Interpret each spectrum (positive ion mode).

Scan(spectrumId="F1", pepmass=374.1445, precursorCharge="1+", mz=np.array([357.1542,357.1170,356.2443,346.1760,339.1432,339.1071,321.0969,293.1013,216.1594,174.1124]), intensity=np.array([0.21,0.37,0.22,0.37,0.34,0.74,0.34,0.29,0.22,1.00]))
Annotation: Ion formula C16H24NO9+; adduct and structure open. Retention 3.6 min.

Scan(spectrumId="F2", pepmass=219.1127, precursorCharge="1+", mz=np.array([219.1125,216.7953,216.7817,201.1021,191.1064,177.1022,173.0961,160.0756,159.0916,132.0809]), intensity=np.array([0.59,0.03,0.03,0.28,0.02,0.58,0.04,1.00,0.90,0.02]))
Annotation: Level 3: related to the [M+H]+ ion of C5:0 Serotonin, CCCCC(=O)NCCc1c[nH]c2ccc(O)cc12, with -C3H6 (-42.0470 Da). 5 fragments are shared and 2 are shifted. Likely C12H14N2O2, observed as [M+H]+. The formula is firmer than the structure. Retention 3.7 min.

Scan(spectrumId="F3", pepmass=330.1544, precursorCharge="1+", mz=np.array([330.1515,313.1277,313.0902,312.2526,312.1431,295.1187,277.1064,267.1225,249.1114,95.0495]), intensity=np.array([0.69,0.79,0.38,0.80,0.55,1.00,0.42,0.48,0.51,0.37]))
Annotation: Ion formula C15H24NO7+; adduct and structure open. Retention 3.7 min.

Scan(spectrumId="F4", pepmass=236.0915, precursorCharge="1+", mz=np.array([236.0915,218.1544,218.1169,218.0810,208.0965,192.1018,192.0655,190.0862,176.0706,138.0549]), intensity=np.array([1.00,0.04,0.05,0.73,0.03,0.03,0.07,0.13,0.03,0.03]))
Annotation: Ion formula C12H14NO4+; adduct and structure open. Retention 3.9 min.

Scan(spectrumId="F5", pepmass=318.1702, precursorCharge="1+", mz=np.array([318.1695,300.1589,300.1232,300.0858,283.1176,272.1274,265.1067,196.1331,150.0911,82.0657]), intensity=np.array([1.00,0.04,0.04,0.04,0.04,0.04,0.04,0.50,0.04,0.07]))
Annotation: Ion formula C18H24NO4+; adduct and structure open. Retention 4.0 min.

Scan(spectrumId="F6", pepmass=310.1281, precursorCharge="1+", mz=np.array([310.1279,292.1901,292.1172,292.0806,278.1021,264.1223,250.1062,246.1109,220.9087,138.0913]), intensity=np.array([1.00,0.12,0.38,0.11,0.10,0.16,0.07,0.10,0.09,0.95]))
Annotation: Ion formula C15H20NO6+; adduct and structure open. Retention 4.0 min.

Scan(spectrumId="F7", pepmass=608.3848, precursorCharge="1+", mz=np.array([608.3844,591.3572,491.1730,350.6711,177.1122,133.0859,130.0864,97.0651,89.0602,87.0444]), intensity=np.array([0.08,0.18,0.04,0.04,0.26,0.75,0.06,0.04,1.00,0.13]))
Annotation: Ion formula C26H58NO14+; adduct and structure open. Class: Organooxygen compounds. Retention 4.1 min.

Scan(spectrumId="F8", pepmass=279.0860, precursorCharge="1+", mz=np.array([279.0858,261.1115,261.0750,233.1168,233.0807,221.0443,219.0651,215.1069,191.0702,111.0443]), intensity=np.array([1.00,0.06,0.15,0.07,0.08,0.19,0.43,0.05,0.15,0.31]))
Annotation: Ion formula C14H15O6+; adduct and structure open. Retention 4.1 min.

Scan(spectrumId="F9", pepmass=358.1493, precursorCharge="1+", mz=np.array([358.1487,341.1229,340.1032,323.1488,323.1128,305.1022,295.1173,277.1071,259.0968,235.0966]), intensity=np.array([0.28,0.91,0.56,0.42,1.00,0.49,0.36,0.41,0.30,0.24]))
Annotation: Ion formula C16H24NO8+; adduct and structure open. Retention 4.1 min.

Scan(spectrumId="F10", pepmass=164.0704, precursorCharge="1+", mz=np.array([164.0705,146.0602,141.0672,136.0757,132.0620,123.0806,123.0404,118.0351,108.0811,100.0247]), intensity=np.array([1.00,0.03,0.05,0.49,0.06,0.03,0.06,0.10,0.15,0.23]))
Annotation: Ion formula C9H10NO2+; adduct and structure open. Retention 4.3 min.

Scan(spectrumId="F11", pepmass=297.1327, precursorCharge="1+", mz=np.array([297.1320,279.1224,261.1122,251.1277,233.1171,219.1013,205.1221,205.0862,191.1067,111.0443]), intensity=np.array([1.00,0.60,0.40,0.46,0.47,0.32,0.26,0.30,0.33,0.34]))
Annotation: Likely formula C15H20O6 ([M+H]+, ion C15H21O6+). Retention 4.3 min.

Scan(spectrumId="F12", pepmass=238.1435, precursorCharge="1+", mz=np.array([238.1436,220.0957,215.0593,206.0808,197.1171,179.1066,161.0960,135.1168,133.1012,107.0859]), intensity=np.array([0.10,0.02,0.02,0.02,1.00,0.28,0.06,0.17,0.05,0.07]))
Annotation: Ion formula C13H20NO3+; adduct and structure open. Retention 4.4 min.

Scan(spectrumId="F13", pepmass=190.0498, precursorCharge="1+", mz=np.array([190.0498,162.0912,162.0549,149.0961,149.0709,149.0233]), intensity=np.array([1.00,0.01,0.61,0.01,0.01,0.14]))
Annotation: Likely formula C10H7NO3 ([M+H]+, ion C10H8NO3+). Retention 4.4 min.
Ranked candidates for C10H7NO3 [M+H]+: Kynurenic acid, O=C(O)c1cc(=O)c2ccccc2[nH]1 (0.43); (8-hydroxyquinolin-2-yl) formate, O=COc1ccc2cccc(O)c2n1 (0.03); none of these (0.54)

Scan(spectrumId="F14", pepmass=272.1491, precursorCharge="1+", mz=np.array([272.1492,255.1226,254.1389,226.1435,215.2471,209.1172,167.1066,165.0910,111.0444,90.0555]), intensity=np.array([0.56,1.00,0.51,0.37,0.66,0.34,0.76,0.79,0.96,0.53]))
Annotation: Ion formula C13H22NO5+; adduct and structure open. Retention 4.5 min.

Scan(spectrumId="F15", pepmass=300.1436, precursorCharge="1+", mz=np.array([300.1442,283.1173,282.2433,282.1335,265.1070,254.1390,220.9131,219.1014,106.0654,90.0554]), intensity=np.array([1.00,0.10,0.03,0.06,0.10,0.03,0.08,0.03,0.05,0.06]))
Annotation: Ion formula C14H22NO6+; adduct and structure open. Retention 4.6 min.

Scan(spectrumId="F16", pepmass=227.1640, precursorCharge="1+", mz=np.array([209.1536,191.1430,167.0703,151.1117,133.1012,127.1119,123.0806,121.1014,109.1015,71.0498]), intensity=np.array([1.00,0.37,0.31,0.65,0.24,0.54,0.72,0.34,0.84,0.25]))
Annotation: Level 3: related to the [M+H]+ ion of 7-methylidene-10-oxo-4-propan-2-ylundec-5-enoic acid, C=C(C=CC(CCC(=O)O)C(C)C)CCC(C)=O, with -C2H2 (-26.0157 Da). 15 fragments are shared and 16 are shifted. Ion C13H23O3+, neutral C13H22O3. The scaffold is a hypothesis. Retention 4.6 min.

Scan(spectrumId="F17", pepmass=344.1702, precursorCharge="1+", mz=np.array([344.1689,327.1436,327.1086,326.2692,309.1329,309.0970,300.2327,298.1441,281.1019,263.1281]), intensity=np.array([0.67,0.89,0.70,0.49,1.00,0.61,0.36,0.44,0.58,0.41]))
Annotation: Likely formula C16H22O7 ([M+NH4]+, ion C16H26NO7+). Retention 4.6 min.

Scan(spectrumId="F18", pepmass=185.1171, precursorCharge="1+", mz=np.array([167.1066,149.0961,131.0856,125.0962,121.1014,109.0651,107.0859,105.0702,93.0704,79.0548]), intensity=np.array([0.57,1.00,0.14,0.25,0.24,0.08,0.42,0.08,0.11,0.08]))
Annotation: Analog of Loliolide (CC1(C)CC(O)CC2(C)OC(=O)C=C12); mass difference -12.0000, -C. (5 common, 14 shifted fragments) Ion C10H17O3+, neutral C10H16O3. Treat the relationship as a lead only. Retention 4.7 min.

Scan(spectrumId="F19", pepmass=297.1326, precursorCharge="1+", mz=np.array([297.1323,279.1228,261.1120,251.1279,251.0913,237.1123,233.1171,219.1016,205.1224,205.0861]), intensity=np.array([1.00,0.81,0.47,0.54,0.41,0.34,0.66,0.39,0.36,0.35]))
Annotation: Likely formula C15H20O6 ([M+H]+, ion C15H21O6+). Retention 4.7 min.

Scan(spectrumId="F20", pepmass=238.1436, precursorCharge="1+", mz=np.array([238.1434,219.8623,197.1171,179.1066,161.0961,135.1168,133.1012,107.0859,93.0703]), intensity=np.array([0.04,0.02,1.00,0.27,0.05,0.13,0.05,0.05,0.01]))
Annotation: Ion formula C13H20NO3+; adduct and structure open. Retention 4.8 min.

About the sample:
Source given for the study: environmental samples
Preparation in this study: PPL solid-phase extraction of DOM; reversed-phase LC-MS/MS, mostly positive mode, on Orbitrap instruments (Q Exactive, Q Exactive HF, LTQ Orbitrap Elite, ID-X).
This injection: material: algae extract 45% in marine DOM; method: laboratory 8; extract: PPL solid-phase extraction
Study: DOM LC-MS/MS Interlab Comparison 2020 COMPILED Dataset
